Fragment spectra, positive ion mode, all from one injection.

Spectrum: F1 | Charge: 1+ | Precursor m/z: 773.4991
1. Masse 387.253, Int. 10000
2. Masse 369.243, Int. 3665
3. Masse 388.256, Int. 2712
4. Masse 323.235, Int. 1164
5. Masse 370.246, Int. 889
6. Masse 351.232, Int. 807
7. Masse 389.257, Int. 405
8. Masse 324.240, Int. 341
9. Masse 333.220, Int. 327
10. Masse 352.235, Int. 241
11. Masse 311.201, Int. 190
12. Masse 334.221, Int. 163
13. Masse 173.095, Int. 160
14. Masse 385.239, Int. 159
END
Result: Ion formula C48H69O8+; adduct and structure open. Eluted at 283 s.
Fragment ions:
323.235: C23H31O+
351.232: C24H31O2+
387.253: C24H35O4+

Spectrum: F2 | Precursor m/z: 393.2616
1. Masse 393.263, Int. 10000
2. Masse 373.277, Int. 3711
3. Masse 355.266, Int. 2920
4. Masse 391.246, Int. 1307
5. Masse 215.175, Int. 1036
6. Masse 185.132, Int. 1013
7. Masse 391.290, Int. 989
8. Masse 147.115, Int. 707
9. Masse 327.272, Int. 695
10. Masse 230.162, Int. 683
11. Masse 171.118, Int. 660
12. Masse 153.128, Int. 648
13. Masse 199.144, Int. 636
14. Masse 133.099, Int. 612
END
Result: No annotation. Eluted at 289 s.

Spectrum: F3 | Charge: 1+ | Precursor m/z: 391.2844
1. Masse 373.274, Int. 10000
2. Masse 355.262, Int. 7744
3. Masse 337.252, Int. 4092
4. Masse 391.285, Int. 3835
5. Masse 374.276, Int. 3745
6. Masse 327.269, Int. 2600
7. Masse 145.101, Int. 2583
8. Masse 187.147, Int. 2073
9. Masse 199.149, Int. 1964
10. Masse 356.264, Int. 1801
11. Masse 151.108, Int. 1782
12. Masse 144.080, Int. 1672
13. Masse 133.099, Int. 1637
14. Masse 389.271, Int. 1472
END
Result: Ion formula C24H39O4+; adduct and structure open. Eluted at 290 s.
Fragment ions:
145.101: C11H13+
187.147: C14H19+
337.252: C24H33O+
355.262: C24H35O2+
373.274: C24H37O3+
391.285: C24H39O4+ (precursor)

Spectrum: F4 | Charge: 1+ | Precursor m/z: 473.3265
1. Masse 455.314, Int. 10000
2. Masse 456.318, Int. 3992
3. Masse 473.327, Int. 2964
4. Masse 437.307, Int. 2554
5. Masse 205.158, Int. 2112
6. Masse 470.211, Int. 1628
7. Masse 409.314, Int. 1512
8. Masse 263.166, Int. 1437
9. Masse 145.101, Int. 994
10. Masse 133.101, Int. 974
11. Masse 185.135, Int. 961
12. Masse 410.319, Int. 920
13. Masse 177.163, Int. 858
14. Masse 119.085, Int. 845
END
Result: Ion formula C29H45O5+; adduct and structure open. Eluted at 293 s.
Fragment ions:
119.085: C9H11+
133.101: C10H13+
145.101: C11H13+
177.163: C13H21+
205.158: C14H21O+
455.314: C29H43O4+
473.327: C29H45O5+ (precursor)

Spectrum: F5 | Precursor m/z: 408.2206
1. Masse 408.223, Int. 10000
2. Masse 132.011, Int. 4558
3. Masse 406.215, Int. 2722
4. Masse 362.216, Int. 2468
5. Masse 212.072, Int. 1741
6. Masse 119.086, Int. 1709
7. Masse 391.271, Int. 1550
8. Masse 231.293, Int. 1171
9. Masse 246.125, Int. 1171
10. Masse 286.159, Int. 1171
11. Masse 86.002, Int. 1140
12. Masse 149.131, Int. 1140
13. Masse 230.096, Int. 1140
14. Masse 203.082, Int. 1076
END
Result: Unknown. Eluted at 296 s.

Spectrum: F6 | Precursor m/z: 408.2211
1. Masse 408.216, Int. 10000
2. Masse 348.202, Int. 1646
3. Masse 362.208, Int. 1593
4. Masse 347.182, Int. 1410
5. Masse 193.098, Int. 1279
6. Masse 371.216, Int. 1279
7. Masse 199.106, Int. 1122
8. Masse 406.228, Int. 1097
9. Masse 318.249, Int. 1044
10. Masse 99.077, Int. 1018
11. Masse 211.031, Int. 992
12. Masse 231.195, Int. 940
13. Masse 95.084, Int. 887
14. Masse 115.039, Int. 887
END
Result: No annotation. Eluted at 296 s.

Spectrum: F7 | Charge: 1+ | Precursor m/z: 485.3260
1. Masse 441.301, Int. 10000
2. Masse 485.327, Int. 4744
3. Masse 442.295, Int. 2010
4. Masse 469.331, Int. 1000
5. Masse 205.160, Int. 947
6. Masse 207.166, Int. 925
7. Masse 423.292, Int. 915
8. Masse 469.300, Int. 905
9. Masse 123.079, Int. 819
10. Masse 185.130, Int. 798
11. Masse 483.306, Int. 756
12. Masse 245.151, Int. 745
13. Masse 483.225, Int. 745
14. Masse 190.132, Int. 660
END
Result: Ion formula C30H45O5+; adduct and structure open. Eluted at 304 s.
Fragment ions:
441.301: C28H41O4+
485.327: C30H45O5+ (precursor)
Possible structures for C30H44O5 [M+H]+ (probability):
Elaeocarpucin D, C=C(C)C(=O)C1CC(C)(O)C2C(CC3(C)C4CC=C5C(CCC(O)C5(C)C)C4(C)C(=O)CC23C)O1 (10%)
Elaeocarpucin E, CC(C=O)=CC1CC(C)(O)C2C(CC3(C)C4CC=C5C(CCC(O)C5(C)C)C4(C)C(=O)CC23C)O1 (8%)
not listed (82%)

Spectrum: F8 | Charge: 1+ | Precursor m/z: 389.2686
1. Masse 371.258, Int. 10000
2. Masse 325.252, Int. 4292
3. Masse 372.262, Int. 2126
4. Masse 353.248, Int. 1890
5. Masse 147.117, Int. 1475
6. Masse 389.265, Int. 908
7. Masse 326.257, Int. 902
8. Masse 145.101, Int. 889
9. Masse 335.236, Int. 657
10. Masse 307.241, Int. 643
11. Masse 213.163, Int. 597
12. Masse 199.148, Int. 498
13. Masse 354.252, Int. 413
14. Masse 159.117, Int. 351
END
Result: Ion formula C24H37O4+; adduct and structure open. Likely class: Steroids and steroid derivatives. Eluted at 306 s.
Fragment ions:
145.101: C11H13+
147.117: C11H15+
199.148: C15H19+
213.163: C16H21+
307.241: C23H31+
325.252: C23H33O+
335.236: C24H31O+
353.248: C24H33O2+
371.258: C24H35O3+
389.265: C24H37O4+ (precursor)

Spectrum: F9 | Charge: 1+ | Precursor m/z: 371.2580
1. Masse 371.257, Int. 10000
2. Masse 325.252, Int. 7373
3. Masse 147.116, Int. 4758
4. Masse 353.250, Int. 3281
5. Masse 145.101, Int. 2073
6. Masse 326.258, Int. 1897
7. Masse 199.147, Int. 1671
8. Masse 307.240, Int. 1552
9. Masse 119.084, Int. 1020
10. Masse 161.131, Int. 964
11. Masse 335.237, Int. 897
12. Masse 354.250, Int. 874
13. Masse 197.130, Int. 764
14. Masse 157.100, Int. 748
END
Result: Ion formula C24H35O3+; adduct and structure open. Likely class: Steroids and steroid derivatives. Possibly formed in the source. Eluted at 306 s.
Fragment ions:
145.101: C11H13+
147.116: C11H15+
157.100: C12H13+
199.147: C15H19+
325.252: C23H33O+
335.237: C24H31O+
371.257: C24H35O3+ (precursor)

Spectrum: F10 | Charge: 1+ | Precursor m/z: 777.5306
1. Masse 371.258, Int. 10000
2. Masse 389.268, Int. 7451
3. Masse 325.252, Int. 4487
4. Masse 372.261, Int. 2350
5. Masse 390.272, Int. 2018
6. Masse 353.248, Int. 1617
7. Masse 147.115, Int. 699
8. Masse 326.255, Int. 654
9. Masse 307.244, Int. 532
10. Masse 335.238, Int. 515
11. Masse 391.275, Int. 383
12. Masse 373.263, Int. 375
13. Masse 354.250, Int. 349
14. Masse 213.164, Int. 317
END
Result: Ion formula C48H73O8+; adduct and structure open. Likely class: Steroids and steroid derivatives. Eluted at 306 s.
Fragment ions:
325.252: C23H33O+
335.238: C24H31O+
353.248: C24H33O2+
371.258: C24H35O3+
389.268: C24H37O4+

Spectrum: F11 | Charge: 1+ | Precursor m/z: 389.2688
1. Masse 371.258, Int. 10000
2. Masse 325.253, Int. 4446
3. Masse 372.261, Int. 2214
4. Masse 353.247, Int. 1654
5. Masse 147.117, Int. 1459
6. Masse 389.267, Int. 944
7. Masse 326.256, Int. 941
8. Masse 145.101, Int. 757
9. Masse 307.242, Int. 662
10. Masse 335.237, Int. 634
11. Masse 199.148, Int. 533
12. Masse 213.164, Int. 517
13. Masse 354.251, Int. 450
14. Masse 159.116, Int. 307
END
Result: Ion formula C24H37O4+; adduct and structure open. Eluted at 306 s.
Fragment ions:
145.101: C11H13+
147.117: C11H15+
199.148: C15H19+
213.164: C16H21+
307.242: C23H31+
325.253: C23H33O+
335.237: C24H31O+
353.247: C24H33O2+
371.258: C24H35O3+
389.267: C24H37O4+ (precursor)

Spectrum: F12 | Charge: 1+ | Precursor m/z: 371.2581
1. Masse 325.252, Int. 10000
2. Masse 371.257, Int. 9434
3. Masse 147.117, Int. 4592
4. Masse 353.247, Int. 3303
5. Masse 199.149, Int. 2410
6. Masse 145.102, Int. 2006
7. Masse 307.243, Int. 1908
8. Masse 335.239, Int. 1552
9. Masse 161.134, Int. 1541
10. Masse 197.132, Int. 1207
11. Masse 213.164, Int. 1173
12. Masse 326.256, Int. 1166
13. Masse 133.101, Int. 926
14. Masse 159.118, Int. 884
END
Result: Ion formula C24H35O3+; adduct and structure open. Possibly formed in the source. Eluted at 307 s.
Fragment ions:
133.101: C10H13+
145.102: C11H13+
147.117: C11H15+
197.132: C15H17+
213.164: C16H21+
307.243: C23H31+
325.252: C23H33O+
353.247: C24H33O2+
371.257: C24H35O3+ (precursor)

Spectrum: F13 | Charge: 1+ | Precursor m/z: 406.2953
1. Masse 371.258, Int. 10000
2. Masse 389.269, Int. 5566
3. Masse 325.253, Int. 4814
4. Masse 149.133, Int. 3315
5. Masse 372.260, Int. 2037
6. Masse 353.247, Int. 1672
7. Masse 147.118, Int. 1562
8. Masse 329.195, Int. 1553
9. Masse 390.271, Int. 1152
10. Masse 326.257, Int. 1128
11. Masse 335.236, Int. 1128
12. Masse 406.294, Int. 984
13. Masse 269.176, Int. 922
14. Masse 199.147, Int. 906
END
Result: C24H40NO4+; most likely C24H36O4 as [M+NH4]+. No structure assigned. Likely class: Steroids and steroid derivatives. Eluted at 307 s.
Fragment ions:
149.133: C11H17+
199.147: C15H19+
325.253: C23H33O+
335.236: C24H31O+
353.247: C24H33O2+
371.258: C24H35O3+
389.269: C24H37O4+
406.294: C24H40NO4+ (precursor)
Possible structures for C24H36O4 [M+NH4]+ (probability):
3,12-Diketocholanic acid, CC(CCC(=O)O)C1CCC2C3CCC4CC(=O)CCC4(C)C3CC(=O)C12C (40%)
3,7-Diketocholanic acid, CC(CCC(=O)O)C1CCC2C3C(=O)CC4CC(=O)CCC4(C)C3CCC12C (3%)
not listed (57%)

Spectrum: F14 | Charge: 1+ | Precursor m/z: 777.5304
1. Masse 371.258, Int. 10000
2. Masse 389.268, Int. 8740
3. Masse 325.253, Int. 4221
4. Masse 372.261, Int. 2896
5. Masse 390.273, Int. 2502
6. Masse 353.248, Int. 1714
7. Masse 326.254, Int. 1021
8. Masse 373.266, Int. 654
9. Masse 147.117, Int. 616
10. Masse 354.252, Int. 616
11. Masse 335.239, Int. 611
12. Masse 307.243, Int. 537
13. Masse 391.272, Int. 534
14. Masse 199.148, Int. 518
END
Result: Ion formula C48H73O8+; adduct and structure open. Eluted at 307 s.
Fragment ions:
147.117: C11H15+
199.148: C15H19+
353.248: C24H33O2+
371.258: C24H35O3+
389.268: C24H37O4+

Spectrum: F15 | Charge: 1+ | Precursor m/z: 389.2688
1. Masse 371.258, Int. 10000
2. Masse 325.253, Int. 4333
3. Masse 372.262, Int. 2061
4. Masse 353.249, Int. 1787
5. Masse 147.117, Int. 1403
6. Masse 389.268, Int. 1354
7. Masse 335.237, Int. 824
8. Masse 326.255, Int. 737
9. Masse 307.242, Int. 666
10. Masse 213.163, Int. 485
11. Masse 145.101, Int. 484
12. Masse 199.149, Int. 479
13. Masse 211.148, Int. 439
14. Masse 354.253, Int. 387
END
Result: Ion formula C24H37O4+; adduct and structure open. Eluted at 307 s.
Fragment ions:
145.101: C11H13+
147.117: C11H15+
199.149: C15H19+
211.148: C16H19+
213.163: C16H21+
307.242: C23H31+
325.253: C23H33O+
335.237: C24H31O+
371.258: C24H35O3+
389.268: C24H37O4+ (precursor)

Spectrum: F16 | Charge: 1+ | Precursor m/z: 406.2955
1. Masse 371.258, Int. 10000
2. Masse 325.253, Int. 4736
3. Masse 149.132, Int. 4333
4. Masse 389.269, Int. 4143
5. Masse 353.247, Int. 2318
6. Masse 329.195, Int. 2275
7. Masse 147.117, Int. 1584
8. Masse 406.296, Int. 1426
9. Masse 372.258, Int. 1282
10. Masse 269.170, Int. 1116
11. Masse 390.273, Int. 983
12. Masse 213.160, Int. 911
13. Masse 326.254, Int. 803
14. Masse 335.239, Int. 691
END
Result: C24H40NO4+; most likely C24H36O4 as [M+NH4]+. No structure assigned. Eluted at 308 s.
Fragment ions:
147.117: C11H15+
149.132: C11H17+
325.253: C23H33O+
353.247: C24H33O2+
371.258: C24H35O3+
389.269: C24H37O4+
406.296: C24H40NO4+ (precursor)
Possible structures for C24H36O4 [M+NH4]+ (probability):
3,12-Diketocholanic acid, CC(CCC(=O)O)C1CCC2C3CCC4CC(=O)CCC4(C)C3CC(=O)C12C (40%)
3,7-Diketocholanic acid, CC(CCC(=O)O)C1CCC2C3C(=O)CC4CC(=O)CCC4(C)C3CCC12C (3%)
not listed (57%)

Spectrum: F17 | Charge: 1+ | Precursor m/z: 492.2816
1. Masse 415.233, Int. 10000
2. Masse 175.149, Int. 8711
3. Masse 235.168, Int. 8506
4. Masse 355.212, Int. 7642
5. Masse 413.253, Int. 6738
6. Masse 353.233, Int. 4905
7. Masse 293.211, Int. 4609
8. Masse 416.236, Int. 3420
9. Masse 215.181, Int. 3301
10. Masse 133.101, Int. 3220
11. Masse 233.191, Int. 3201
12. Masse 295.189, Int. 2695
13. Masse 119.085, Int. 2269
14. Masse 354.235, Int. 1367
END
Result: C23H42NO10+; most likely C23H38O10 as [M+NH4]+. No structure assigned. Eluted at 318 s.
Fragment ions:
119.085: C9H11+
133.101: C10H13+
175.149: C13H19+
235.168: C15H23O2+
293.211: C18H29O3+
295.189: C17H27O4+
353.233: C20H33O5+
413.253: C22H37O7+
415.233: C21H35O8+

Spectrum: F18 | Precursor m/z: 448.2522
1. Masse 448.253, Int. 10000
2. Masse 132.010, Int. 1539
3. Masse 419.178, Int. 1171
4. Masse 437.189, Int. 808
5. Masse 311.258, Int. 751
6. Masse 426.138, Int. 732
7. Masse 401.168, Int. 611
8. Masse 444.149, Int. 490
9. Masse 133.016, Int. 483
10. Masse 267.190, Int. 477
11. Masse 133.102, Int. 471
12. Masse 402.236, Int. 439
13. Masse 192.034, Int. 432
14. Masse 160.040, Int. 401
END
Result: Unassigned. Eluted at 324 s.

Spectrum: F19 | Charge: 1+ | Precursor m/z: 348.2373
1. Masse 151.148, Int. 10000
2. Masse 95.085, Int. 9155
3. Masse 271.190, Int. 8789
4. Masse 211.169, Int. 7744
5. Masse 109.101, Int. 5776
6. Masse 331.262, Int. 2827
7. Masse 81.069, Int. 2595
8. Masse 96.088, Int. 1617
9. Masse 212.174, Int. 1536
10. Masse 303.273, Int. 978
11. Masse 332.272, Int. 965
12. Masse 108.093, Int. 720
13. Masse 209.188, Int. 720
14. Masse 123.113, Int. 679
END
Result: C17H34NO6+; most likely C17H30O6 as [M+NH4]+. No structure assigned. Eluted at 333 s.
Fragment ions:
95.085: C7H11+
109.101: C8H13+
151.148: C11H19+
211.169: C13H23O2+
271.190: C15H27O4+
Possible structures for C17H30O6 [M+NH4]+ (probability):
(3,7-diacetyloxy-2,8-dimethylnonan-5-yl) acetate, CC(=O)OC(CC(OC(C)=O)C(C)C)CC(OC(C)=O)C(C)C (13%)
CCCCCCCCC(OC(C)=O)C(COC(C)=O)OC(C)=O (in silico) (11%)
not listed (76%)

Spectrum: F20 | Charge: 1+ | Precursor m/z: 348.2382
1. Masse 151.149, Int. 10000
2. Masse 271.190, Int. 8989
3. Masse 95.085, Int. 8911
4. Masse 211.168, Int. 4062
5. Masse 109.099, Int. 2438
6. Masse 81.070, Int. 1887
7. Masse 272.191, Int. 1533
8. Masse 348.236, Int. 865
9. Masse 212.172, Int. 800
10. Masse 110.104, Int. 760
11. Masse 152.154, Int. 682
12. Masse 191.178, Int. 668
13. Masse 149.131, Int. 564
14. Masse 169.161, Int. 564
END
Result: C17H34NO6+; most likely C17H30O6 as [M+NH4]+. No structure assigned. Eluted at 335 s.
Fragment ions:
81.070: C6H9+
95.085: C7H11+
151.149: C11H19+
211.168: C13H23O2+
271.190: C15H27O4+
348.236: C17H34NO6+ (precursor)
Possible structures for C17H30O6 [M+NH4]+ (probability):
(3,7-diacetyloxy-2,8-dimethylnonan-5-yl) acetate, CC(=O)OC(CC(OC(C)=O)C(C)C)CC(OC(C)=O)C(C)C (13%)
CCCCCCCCC(OC(C)=O)C(COC(C)=O)OC(C)=O (in silico) (11%)
not listed (76%)

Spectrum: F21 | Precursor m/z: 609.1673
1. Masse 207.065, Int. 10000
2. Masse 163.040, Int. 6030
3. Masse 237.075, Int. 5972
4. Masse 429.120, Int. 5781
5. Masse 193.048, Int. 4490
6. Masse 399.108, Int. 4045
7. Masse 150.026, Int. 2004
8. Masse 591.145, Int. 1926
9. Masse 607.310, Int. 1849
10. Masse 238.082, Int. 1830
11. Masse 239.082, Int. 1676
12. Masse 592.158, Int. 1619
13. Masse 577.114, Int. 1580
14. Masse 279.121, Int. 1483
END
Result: Unassigned. Eluted at 339 s.

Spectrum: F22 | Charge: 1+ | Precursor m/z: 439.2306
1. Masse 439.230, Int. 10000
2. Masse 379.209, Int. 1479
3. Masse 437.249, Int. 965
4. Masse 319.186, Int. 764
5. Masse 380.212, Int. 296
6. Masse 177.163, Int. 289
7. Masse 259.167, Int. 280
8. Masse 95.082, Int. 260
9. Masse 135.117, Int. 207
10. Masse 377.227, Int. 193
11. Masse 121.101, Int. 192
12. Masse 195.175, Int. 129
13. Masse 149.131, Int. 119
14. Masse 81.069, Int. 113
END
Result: C21H36NaO8+; most likely C21H36O8 as [M+Na]+. No structure assigned. Likely class: Carboxylic acids and derivatives. Eluted at 342 s.
Fragment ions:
81.069: C6H9+
121.101: C9H13+
135.117: C10H15+
149.131: C11H17+
177.163: C13H21+
195.175: C13H23O+
259.167: C15H24NaO2+
379.209: C19H32NaO6+
439.230: C21H36NaO8+ (precursor)

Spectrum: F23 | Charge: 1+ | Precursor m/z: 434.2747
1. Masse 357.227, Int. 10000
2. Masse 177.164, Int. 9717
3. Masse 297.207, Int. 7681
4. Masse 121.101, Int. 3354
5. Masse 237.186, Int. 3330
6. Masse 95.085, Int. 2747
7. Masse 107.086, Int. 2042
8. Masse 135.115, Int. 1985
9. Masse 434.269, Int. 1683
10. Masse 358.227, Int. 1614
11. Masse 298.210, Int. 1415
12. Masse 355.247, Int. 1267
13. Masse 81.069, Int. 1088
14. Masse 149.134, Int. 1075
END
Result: Ion formula C21H40NO8+; adduct and structure open. Likely class: Carboxylic acids and derivatives. Eluted at 343 s.
Fragment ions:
81.069: C6H9+
95.085: C7H11+
107.086: C8H11+
121.101: C9H13+
177.164: C13H21+
297.207: C20H27NO+•
355.247: C20H35O5+
357.227: C19H33O6+

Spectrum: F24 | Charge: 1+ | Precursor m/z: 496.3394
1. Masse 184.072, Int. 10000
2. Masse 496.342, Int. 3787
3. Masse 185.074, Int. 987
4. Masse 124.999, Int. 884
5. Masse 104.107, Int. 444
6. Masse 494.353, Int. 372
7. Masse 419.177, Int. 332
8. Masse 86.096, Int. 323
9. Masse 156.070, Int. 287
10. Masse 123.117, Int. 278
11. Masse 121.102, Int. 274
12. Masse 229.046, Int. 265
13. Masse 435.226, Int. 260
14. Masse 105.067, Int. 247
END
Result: [M+H]+ of LPC 16:0, C24H50NO7P (rule-based lipid annotation). Eluted at 343 s.
Fragment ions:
104.107: C5H14NO+
124.999: C2H6O4P+
184.072: C5H15NO4P+
496.342: C24H51NO7P+ (precursor)

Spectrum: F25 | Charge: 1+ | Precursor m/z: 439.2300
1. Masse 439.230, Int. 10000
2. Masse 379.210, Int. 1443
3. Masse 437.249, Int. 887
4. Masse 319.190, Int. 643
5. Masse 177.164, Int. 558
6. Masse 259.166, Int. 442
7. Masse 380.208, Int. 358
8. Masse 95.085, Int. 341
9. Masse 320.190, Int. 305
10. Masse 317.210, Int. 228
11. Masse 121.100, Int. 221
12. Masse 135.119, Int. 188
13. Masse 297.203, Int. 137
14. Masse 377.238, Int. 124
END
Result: C21H36NaO8+; most likely C21H36O8 as [M+Na]+. No structure assigned. Eluted at 343 s.
Fragment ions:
95.085: C7H11+
121.100: C9H13+
177.164: C13H21+
259.166: C15H24NaO2+
297.203: C15H30NaO4+
317.210: C20H29O3+
319.190: C19H27O4+
379.210: C19H32NaO6+
439.230: C21H36NaO8+ (precursor)

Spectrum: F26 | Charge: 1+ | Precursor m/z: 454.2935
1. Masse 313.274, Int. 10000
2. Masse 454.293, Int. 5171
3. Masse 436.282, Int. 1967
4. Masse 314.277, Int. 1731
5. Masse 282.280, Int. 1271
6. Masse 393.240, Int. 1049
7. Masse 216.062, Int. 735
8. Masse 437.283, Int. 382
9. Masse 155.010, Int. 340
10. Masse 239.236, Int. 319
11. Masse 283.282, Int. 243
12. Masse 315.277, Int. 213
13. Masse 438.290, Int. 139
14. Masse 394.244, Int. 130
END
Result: Lipid: LPE 16:0 (C21H44NO7P, [M+H]+). The spectrum gives chain length, not branching or attachment site. Eluted at 345 s.
Fragment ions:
216.062: C5H15NO6P+
313.274: C19H37O3+
393.240: C19H38O6P+
436.282: C21H43NO6P+
454.293: C21H45NO7P+ (precursor)

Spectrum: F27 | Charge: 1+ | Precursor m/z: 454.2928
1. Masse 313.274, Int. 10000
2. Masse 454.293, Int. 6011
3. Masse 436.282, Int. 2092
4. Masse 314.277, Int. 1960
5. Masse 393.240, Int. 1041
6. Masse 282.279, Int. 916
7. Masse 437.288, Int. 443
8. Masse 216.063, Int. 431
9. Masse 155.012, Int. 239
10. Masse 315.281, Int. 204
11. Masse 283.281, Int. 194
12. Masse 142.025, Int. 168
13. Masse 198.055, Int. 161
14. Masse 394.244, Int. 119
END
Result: Fragments are those of a lysophosphatidylethanolamine. Mass fits LPE 16:0, C21H44NO7P, as [M+H]+. Eluted at 346 s.
Fragment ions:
216.063: C5H15NO6P+
282.279: C18H36NO+
313.274: C19H37O3+
393.240: C19H38O6P+
436.282: C21H43NO6P+
454.293: C21H45NO7P+ (precursor)

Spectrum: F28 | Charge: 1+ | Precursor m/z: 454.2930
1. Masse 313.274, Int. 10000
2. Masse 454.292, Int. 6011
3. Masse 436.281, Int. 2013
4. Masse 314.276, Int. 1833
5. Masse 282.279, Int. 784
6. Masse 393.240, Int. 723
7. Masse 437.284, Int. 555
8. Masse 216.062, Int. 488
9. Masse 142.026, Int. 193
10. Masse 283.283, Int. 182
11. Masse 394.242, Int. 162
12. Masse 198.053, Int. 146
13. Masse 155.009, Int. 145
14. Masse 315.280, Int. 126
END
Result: Lipid: LPE 16:0 (C21H44NO7P, [M+H]+). Eluted at 347 s.
Fragment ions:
216.062: C5H15NO6P+
282.279: C18H36NO+
313.274: C19H37O3+
393.240: C19H38O6P+
436.281: C21H43NO6P+
454.292: C21H45NO7P+ (precursor)

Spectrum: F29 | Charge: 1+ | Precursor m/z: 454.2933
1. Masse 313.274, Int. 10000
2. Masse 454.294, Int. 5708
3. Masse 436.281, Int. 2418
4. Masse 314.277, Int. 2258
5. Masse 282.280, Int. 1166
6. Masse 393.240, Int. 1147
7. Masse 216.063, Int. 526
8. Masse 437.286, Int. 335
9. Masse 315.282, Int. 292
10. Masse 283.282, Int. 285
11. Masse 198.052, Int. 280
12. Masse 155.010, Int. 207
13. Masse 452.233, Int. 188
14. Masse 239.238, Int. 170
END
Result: [M+H]+ of LPE 16:0, C21H44NO7P (rule-based lipid annotation). Eluted at 348 s.
Fragment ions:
216.063: C5H15NO6P+
282.280: C18H36NO+
313.274: C19H37O3+
393.240: C19H38O6P+
436.281: C21H43NO6P+
454.294: C21H45NO7P+ (precursor)

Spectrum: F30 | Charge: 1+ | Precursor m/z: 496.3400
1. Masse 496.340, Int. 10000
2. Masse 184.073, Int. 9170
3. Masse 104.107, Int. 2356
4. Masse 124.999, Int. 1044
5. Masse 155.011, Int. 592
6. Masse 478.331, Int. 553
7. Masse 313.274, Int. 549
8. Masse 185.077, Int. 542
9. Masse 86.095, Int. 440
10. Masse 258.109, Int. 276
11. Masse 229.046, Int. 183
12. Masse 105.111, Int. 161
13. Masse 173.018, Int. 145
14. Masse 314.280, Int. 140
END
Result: Fragments are those of a lysophosphatidylcholine. Mass fits LPC 16:0, C24H50NO7P, as [M+H]+. Eluted at 348 s.
Fragment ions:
104.107: C5H14NO+
124.999: C2H6O4P+
184.073: C5H15NO4P+
313.274: C19H37O3+
496.340: C24H51NO7P+ (precursor)

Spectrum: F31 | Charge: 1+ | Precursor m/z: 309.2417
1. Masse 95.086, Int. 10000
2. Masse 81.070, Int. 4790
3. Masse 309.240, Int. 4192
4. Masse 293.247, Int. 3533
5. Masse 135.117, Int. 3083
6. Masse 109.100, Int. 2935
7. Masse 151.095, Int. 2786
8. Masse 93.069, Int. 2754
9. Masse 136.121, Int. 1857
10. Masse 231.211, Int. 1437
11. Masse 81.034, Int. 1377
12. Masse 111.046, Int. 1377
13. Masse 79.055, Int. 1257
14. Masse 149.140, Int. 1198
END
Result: Ion formula C19H33O3+; adduct and structure open. Eluted at 348 s.
Fragment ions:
79.055: C6H7+
81.034: C5H5O+
81.070: C6H9+
93.069: C7H9+
95.086: C7H11+
109.100: C8H13+
135.117: C10H15+
231.211: C17H27+
309.240: C19H33O3+ (precursor)

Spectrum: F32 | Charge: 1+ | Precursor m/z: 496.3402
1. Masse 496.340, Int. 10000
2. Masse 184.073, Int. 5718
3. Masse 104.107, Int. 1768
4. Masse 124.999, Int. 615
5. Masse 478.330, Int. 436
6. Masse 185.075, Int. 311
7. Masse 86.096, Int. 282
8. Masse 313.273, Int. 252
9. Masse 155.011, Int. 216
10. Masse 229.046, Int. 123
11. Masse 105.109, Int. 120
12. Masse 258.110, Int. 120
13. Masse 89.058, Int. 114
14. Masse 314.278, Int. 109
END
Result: lysophosphatidylcholine; LPC 16:0; C24H50NO7P; [M+H]+. Eluted at 349 s.
Fragment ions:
86.096: C5H12N+
104.107: C5H14NO+
124.999: C2H6O4P+
184.073: C5H15NO4P+
313.273: C19H37O3+
478.330: C24H49NO6P+
496.340: C24H51NO7P+ (precursor)

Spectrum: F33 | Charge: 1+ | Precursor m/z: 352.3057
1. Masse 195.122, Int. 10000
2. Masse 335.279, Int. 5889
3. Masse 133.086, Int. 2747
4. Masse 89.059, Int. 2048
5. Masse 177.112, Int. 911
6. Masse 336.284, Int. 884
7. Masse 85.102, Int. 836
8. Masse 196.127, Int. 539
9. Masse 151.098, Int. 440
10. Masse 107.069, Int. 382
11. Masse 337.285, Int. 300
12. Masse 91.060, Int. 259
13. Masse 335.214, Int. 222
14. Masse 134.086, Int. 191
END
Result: C18H42NO5+; most likely C18H38O5 as [M+NH4]+. No structure assigned. Eluted at 350 s.
Fragment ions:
85.102: C6H13+
195.122: C8H19O5+
335.279: C18H39O5+
Possible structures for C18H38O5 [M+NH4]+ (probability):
2-[2-[2-(2-decoxyethoxy)ethoxy]ethoxy]ethanol, CCCCCCCCCCOCCOCCOCCOCCO (37%)
2-[2-[2-[2-(8-methylnonoxy)ethoxy]ethoxy]ethoxy]ethanol, CC(C)CCCCCCCOCCOCCOCCOCCO (5%)
not listed (58%)

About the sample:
Sample origin: Homo sapiens
Acquired on: maXis
Study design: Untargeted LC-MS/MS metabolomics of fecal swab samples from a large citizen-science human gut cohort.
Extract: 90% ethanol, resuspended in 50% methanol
Material: feces
Title: AmericanGut3K dataset
Keywords: Fecal
